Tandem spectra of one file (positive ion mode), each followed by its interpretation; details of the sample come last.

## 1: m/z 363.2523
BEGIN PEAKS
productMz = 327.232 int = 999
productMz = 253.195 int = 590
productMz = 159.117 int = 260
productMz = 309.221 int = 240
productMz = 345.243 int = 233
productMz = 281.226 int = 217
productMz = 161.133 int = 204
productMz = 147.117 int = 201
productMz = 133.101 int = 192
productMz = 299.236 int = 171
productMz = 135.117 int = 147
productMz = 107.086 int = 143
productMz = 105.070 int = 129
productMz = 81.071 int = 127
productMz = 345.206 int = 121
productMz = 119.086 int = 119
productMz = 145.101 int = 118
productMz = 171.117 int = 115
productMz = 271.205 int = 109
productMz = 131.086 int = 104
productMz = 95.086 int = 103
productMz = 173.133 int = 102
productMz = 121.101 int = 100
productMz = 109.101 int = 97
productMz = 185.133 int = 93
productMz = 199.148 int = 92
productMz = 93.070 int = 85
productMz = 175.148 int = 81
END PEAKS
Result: Level 3: related to the [M+H-H2O]+ ion of Muricholic acid, CC(CCC(=O)O)C1CCC2C3C(O)C(O)C4CC(O)CCC4(C)C3CCC12C, with -C2H4 (-28.0313 Da). 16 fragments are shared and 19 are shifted. That gives C22H35O4+. The formula is firmer than the structure. Retention 240 s.
Assigned peaks: 81.071 C6H9+ | 93.070 C7H9+ | 95.086 C7H11+ | 105.070 C8H9+ | 107.086 C8H11+ | 109.101 C8H13+ | 119.086 C9H11+ | 121.101 C9H13+ | 131.086 C10H11+ | 133.101 C10H13+ | 135.117 C10H15+ | 145.101 C11H13+ | 147.117 C11H15+ | 159.117 C12H15+ | 161.133 C12H17+ | 171.117 C13H15+ | 173.133 C13H17+ | 175.148 C13H19+ | 185.133 C14H17+ | 199.148 C15H19+ | 281.226 C21H29+ | 309.221 C22H29O+ | 327.232 C22H31O2+ | 345.243 C22H33O3+

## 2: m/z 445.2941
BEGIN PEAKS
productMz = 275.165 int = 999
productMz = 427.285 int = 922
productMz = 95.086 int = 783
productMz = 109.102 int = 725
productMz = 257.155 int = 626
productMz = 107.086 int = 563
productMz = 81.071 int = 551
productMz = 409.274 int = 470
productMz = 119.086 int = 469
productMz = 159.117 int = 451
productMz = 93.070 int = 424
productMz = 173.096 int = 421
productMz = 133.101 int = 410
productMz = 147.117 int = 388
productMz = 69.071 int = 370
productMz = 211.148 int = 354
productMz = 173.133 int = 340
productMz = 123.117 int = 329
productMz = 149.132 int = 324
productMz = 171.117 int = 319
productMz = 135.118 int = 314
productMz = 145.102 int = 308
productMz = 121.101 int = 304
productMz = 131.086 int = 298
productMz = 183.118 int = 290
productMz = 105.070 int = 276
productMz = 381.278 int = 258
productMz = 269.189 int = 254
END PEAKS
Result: Level 3: related to the [M+H]+ ion of 9-acetyl-17-hydroxy-10,14-dimethyl-20-oxahexacyclo[11.9.0.0<2,10>.0<4,9>.0<14, 19>.0<19,21>]docosane, CC(=O)C12CCCCC1CC1C3CC4OC45CC(O)CCC5(C)C3CCC12C, with +C2H2O2 (+58.0055 Da). (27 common, 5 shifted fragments) That gives C27H40O5 ([M+H]+). The link is tentative. Retention 264 s.
Assigned peaks: 81.071 C6H9+ | 93.070 C7H9+ | 95.086 C7H11+ | 105.070 C8H9+ | 107.086 C8H11+ | 109.102 C8H13+ | 119.086 C9H11+ | 121.101 C9H13+ | 131.086 C10H11+ | 133.101 C10H13+ | 135.118 C10H15+ | 145.102 C11H13+ | 147.117 C11H15+ | 149.132 C11H17+ | 159.117 C12H15+ | 171.117 C13H15+ | 173.133 C13H17+ | 183.118 C14H15+ | 211.148 C16H19+ | 257.155 C17H21O2+ | 409.274 C27H37O3+ | 427.285 C27H39O4+

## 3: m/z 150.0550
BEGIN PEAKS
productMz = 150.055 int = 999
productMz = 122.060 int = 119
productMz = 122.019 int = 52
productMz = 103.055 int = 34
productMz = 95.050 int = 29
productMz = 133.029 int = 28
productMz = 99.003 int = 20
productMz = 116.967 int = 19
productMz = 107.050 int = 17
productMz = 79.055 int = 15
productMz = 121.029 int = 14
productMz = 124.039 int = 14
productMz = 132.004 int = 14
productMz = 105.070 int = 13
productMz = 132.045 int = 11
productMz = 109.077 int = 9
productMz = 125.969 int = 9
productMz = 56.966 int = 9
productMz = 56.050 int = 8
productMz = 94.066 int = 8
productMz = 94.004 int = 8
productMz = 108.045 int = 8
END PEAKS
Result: Ion formula C8H8NO2+; adduct and structure open. Retention 37 s.
Assigned peaks: 79.055 C6H7+ | 94.066 C6H8N+ | 95.050 C6H7O+ | 107.050 C7H7O+ | 108.045 C6H6NO+ | 121.029 C7H5O2+ | 122.060 C7H8NO+ | 124.039 C6H6NO2+ | 132.045 C8H6NO+ | 133.029 C8H5O2+ | 150.055 C8H8NO2+ (precursor)

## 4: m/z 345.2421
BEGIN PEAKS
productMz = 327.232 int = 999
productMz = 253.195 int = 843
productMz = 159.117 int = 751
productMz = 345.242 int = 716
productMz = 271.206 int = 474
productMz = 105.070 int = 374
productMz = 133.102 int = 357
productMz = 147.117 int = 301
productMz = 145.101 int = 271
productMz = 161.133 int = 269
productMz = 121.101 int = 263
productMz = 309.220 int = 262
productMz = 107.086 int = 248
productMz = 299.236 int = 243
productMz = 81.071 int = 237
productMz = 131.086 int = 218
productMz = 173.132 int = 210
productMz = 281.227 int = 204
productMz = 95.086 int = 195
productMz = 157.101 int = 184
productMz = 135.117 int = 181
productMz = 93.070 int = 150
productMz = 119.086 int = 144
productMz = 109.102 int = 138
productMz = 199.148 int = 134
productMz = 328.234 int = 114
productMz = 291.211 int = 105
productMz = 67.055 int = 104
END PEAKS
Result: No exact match. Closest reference: pregnenolone, CC(=O)C1CCC2C3CC=C4CC(O)CCC4(C)C3CCC12C ([M+H]+ 317.2475), shifted by +27.9949 (+CO). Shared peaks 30, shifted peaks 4. Ion C22H33O3+, neutral C22H32O3. The formula is firmer than the structure. Retention 279 s.
Assigned peaks: 67.055 C5H7+ | 81.071 C6H9+ | 93.070 C7H9+ | 95.086 C7H11+ | 105.070 C8H9+ | 107.086 C8H11+ | 109.102 C8H13+ | 119.086 C9H11+ | 121.101 C9H13+ | 131.086 C10H11+ | 133.102 C10H13+ | 135.117 C10H15+ | 145.101 C11H13+ | 147.117 C11H15+ | 157.101 C12H13+ | 159.117 C12H15+ | 161.133 C12H17+ | 173.132 C13H17+ | 199.148 C15H19+ | 281.227 C21H29+ | 327.232 C22H31O2+ | 345.242 C22H33O3+ (precursor)

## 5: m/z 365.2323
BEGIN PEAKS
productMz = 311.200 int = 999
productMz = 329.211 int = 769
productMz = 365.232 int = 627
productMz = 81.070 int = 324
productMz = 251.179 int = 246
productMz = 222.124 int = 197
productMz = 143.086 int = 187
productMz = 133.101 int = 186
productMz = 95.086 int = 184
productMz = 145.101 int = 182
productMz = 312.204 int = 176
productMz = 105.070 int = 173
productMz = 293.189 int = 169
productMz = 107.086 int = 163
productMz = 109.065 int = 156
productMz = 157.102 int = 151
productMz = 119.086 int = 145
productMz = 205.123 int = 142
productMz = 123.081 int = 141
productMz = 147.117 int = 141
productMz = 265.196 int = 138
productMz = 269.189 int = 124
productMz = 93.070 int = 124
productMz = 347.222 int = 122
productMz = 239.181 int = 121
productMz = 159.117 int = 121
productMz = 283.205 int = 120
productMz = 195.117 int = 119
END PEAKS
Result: Ion C21H33O5+, likely [M+H]+ of C21H32O5; structure open. Retention 189 s.
Possible structures for C21H32O5 [M+H]+ (probability): 3a,11b,21-Trihydroxy-20-oxo-5b-pregnan-18-al, CC12CCC(O)CC1CCC1C2C(O)CC2(C=O)C(C(=O)CO)CCC12 0.27 | Tetrahydrocortisone, CC12CCC(O)CC1CCC1C2C(=O)CC2(C)C1CCC2(O)C(=O)CO 0.16 | Tetrahydroaldosterone, CC12CCC(O)CC1CCC1C2C2CC3(C(O)O2)C(C(=O)CO)CCC13 0.05 | other 0.52
Assigned peaks: 81.070 C6H9+ | 93.070 C7H9+ | 95.086 C7H11+ | 105.070 C8H9+ | 107.086 C8H11+ | 109.065 C7H9O+ | 119.086 C9H11+ | 123.081 C8H11O+ | 133.101 C10H13+ | 143.086 C11H11+ | 145.101 C11H13+ | 147.117 C11H15+ | 157.102 C12H13+ | 159.117 C12H15+ | 195.117 C15H15+ | 205.123 C13H17O2+ | 239.181 C18H23+ | 251.179 C19H23+ | 265.196 C20H25+ | 311.200 C21H27O2+ | 329.211 C21H29O3+ | 347.222 C21H31O4+ | 365.232 C21H33O5+ (precursor)

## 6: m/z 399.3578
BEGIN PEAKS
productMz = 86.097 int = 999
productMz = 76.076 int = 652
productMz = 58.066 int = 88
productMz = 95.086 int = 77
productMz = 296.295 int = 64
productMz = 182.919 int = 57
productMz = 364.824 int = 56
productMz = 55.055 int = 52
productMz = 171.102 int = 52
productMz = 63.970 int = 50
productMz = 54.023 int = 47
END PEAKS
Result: Ion C23H47N2O3+, likely [M+H]+ of C23H46N2O3; structure open. Likely class: Carboxylic acids and derivatives. Retention 428 s.
Assigned peaks: 55.055 C4H7+ | 58.066 C3H8N+ | 76.076 C3H10NO+ | 86.097 C5H12N+ | 95.086 C7H11+ | 171.102 C9H15O3+ | 296.295 C19H38NO+

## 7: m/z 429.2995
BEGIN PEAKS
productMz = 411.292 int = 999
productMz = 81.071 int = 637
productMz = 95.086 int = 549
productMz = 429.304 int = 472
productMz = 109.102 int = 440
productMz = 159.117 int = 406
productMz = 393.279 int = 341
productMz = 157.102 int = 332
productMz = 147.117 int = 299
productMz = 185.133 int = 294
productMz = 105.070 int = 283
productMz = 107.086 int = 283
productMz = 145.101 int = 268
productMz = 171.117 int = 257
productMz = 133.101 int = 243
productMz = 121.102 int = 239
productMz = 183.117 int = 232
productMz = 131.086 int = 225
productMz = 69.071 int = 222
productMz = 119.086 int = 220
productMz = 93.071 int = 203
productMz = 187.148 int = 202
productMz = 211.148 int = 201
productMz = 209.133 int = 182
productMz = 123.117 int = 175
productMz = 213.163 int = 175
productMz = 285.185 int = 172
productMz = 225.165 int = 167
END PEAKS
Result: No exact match. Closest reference: 9-acetyl-17-hydroxy-10,14-dimethyl-20-oxahexacyclo[11.9.0.0<2,10>.0<4,9>.0<14, 19>.0<19,21>]docosane, CC(=O)C12CCCCC1CC1C3CC4OC45CC(O)CCC5(C)C3CCC12C ([M+H]+ 387.2894), shifted by +42.0106 (+C2H2O). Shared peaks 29, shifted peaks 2. That gives C27H40O4 ([M+H]+). The link is tentative. Retention 266 s.
Assigned peaks: 81.071 C6H9+ | 93.071 C7H9+ | 95.086 C7H11+ | 105.070 C8H9+ | 107.086 C8H11+ | 109.102 C8H13+ | 119.086 C9H11+ | 121.102 C9H13+ | 131.086 C10H11+ | 133.101 C10H13+ | 145.101 C11H13+ | 147.117 C11H15+ | 157.102 C12H13+ | 159.117 C12H15+ | 171.117 C13H15+ | 183.117 C14H15+ | 185.133 C14H17+ | 187.148 C14H19+ | 211.148 C16H19+ | 213.163 C16H21+ | 225.165 C17H21+ | 393.279 C27H37O2+ | 411.292 C27H39O3+ | 429.304 C27H41O4+ (precursor)

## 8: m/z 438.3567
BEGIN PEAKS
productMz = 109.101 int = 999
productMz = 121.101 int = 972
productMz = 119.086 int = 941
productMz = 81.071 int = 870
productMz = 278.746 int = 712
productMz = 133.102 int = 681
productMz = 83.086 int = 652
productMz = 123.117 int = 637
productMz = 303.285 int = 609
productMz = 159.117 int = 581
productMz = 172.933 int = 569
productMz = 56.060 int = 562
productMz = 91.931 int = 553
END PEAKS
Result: Ion formula C26H48NO4+; adduct and structure open. Retention 345 s.
Assigned peaks: 81.071 C6H9+ | 83.086 C6H11+ | 109.101 C8H13+ | 119.086 C9H11+ | 121.101 C9H13+ | 123.117 C9H15+ | 133.102 C10H13+ | 159.117 C12H15+

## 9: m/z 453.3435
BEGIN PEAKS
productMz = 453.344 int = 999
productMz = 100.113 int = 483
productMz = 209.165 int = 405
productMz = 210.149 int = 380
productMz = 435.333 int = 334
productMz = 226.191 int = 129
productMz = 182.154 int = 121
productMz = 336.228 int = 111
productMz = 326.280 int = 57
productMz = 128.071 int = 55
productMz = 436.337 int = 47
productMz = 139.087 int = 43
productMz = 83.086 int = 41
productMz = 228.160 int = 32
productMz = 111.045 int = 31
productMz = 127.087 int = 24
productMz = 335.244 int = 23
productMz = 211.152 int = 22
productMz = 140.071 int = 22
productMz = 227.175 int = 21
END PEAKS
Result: Ion formula C24H45N4O4+; adduct and structure open. Likely class: Lactams. Retention 183 s.
Assigned peaks: 83.086 C6H11+ | 100.113 C6H14N+ | 111.045 C6H7O2+ | 127.087 C6H11N2O+ | 128.071 C6H10NO2+ | 139.087 C7H11N2O+ | 140.071 C7H10NO2+ | 182.154 C11H20NO+ | 209.165 C12H21N2O+ | 210.149 C12H20NO2+ | 226.191 C12H24N3O+ | 227.175 C12H23N2O2+ | 228.160 C12H22NO3+ | 326.280 C18H36N3O2+ | 335.244 C18H31N4O2+ | 336.228 C18H30N3O3+ | 435.333 C24H43N4O3+ | 453.344 C24H45N4O4+ (precursor)

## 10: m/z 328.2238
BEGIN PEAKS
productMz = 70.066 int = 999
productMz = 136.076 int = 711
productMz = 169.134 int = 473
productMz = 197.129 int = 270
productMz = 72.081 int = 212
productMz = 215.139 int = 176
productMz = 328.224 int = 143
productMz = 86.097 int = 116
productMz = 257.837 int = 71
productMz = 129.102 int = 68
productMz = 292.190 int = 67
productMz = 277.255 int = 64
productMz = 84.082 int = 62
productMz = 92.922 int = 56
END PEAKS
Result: Ion C16H30N3O4+, likely [M+H]+ of C16H29N3O4; structure open. Retention 142 s.
Possible structures for C16H29N3O4 [M+H]+ (probability): Pro-Val-Ile, CCC(C)C(NC(=O)C(NC(=O)C1CCCN1)C(C)C)C(=O)O 0.08 | Diprotin B, CC(C)CC(NC(=O)C1CCCN1C(=O)C(N)C(C)C)C(=O)O 0.05 | other 0.87
Assigned peaks: 70.066 C4H8N+ | 72.081 C4H10N+ | 84.082 C5H10N+ | 86.097 C5H12N+ | 129.102 C6H13N2O+ | 136.076 C8H10NO+ | 169.134 C9H17N2O+ | 197.129 C10H17N2O2+ | 215.139 C10H19N2O3+ | 328.224 C16H30N3O4+ (precursor)

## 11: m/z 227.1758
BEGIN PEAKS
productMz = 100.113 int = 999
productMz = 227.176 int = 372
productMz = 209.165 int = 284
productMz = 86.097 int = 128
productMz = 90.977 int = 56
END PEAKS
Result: Ion formula C12H23N2O2+; adduct and structure open. Retention 69 s.
Assigned peaks: 86.097 C5H12N+ | 100.113 C6H14N+ | 209.165 C12H21N2O+ | 227.176 C12H23N2O2+ (precursor)

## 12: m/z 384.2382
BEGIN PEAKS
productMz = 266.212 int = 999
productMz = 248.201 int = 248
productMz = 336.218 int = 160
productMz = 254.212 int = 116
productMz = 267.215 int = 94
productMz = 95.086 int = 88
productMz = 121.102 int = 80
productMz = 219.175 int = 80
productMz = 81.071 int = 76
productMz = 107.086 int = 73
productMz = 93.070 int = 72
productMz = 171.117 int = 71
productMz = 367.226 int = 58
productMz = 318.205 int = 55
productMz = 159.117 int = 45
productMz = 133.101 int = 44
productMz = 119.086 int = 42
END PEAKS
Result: Ion formula probably C20H34NO6+. Retention 254 s.
Assigned peaks: 81.071 C6H9+ | 93.070 C7H9+ | 95.086 C7H11+ | 107.086 C8H11+ | 119.086 C9H11+ | 121.102 C9H13+ | 133.101 C10H13+ | 159.117 C12H15+ | 171.117 C13H15+ | 219.175 C15H23O+ | 248.201 C16H26NO+ | 254.212 C15H28NO2+ | 266.212 C16H28NO2+ | 336.218 C19H30NO4+

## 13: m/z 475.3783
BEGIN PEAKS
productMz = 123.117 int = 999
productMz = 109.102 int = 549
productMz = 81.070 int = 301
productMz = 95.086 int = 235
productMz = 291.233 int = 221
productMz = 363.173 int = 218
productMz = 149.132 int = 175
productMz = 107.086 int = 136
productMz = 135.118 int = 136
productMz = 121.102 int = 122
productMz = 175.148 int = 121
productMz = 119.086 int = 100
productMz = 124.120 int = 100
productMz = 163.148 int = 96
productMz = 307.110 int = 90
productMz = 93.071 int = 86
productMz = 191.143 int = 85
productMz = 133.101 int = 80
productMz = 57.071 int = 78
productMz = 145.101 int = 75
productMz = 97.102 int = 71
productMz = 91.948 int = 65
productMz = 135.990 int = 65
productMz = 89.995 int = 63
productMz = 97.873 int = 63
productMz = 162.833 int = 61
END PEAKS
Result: Ion formula C30H51O4+; adduct and structure open. Retention 475 s.
Assigned peaks: 57.071 C4H9+ | 81.070 C6H9+ | 93.071 C7H9+ | 95.086 C7H11+ | 97.102 C7H13+ | 107.086 C8H11+ | 109.102 C8H13+ | 119.086 C9H11+ | 121.102 C9H13+ | 123.117 C9H15+ | 133.101 C10H13+ | 135.118 C10H15+ | 145.101 C11H13+ | 149.132 C11H17+ | 163.148 C12H19+ | 175.148 C13H19+ | 191.143 C13H19O+ | 291.233 C19H31O2+

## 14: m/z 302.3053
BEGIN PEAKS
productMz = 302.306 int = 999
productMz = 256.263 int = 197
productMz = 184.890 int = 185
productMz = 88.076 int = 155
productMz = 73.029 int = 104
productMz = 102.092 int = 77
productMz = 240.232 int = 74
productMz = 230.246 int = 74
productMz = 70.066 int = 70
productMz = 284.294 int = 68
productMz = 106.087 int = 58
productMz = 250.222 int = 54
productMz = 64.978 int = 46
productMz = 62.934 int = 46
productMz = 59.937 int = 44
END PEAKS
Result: Ion formula C18H40NO2+; adduct and structure open. Likely class: Fatty Acyls. Retention 711 s.
Assigned peaks: 73.029 C3H5O2+ | 240.232 C15H30NO+ | 256.263 C16H34NO+ | 302.306 C18H40NO2+ (precursor)

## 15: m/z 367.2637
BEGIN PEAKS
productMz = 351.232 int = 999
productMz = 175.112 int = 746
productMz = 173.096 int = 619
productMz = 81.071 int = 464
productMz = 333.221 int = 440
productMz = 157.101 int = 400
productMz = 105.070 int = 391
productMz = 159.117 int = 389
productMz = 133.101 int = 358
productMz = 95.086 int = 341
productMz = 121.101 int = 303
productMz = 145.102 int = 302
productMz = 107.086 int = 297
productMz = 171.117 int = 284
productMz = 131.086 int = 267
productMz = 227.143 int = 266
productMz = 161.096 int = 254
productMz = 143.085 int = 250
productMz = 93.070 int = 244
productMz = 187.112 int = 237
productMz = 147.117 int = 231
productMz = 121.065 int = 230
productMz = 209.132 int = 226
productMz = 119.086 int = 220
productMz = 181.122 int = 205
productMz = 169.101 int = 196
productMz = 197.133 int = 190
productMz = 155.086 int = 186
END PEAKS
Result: Ion formula probably C25H35O2+. Retention 289 s.
Assigned peaks: 81.071 C6H9+ | 93.070 C7H9+ | 95.086 C7H11+ | 105.070 C8H9+ | 107.086 C8H11+ | 119.086 C9H11+ | 121.065 C8H9O+ | 121.101 C9H13+ | 131.086 C10H11+ | 133.101 C10H13+ | 143.085 C11H11+ | 145.102 C11H13+ | 147.117 C11H15+ | 155.086 C12H11+ | 157.101 C12H13+ | 159.117 C12H15+ | 161.096 C11H13O+ | 169.101 C13H13+ | 171.117 C13H15+ | 173.096 C12H13O+ | 175.112 C12H15O+ | 181.122 C11H17O2+ | 187.112 C13H15O+ | 197.133 C15H17+ | 209.132 C16H17+ | 227.143 C16H19O+ | 333.221 C24H29O+ | 351.232 C24H31O2+

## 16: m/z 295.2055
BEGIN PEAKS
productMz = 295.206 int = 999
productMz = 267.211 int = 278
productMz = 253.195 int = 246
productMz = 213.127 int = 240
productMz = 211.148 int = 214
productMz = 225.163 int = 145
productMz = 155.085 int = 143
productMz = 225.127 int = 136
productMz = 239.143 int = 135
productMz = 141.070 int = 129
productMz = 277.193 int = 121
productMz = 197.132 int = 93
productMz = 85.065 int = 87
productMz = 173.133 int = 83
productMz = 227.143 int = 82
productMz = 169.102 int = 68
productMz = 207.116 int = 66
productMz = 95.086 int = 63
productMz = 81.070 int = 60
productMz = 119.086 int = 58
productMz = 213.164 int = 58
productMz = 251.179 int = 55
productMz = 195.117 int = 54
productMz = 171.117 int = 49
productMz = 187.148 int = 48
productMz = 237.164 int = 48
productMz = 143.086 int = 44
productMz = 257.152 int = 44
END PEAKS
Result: Ion formula C21H27O+; adduct and structure open. Retention 255 s.
Assigned peaks: 81.070 C6H9+ | 85.065 C5H9O+ | 95.086 C7H11+ | 119.086 C9H11+ | 141.070 C11H9+ | 143.086 C11H11+ | 155.085 C12H11+ | 169.102 C13H13+ | 171.117 C13H15+ | 173.133 C13H17+ | 187.148 C14H19+ | 195.117 C15H15+ | 197.132 C15H17+ | 207.116 C16H15+ | 211.148 C16H19+ | 213.127 C15H17O+ | 213.164 C16H21+ | 225.127 C16H17O+ | 227.143 C16H19O+ | 237.164 C18H21+ | 239.143 C17H19O+ | 251.179 C19H23+ | 253.195 C19H25+ | 267.211 C20H27+ | 295.206 C21H27O+ (precursor)

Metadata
Organism: Rattus norvegicus
MS platform: Q Exactive
Sample: treatment: prebiotic diet (GOS and polydextrose); material: feces; extract: methanol-water methanol-water (1:1); strain: Sprague Dawley; sleep: ad libitum; time: time point 4; method: C18 reverse phase, positive mode, Q Exactive; latitude and longitude as deposited: 42.06 N, 87.67 W
Project: ONR Primary - Stool and Plasma
MassIVE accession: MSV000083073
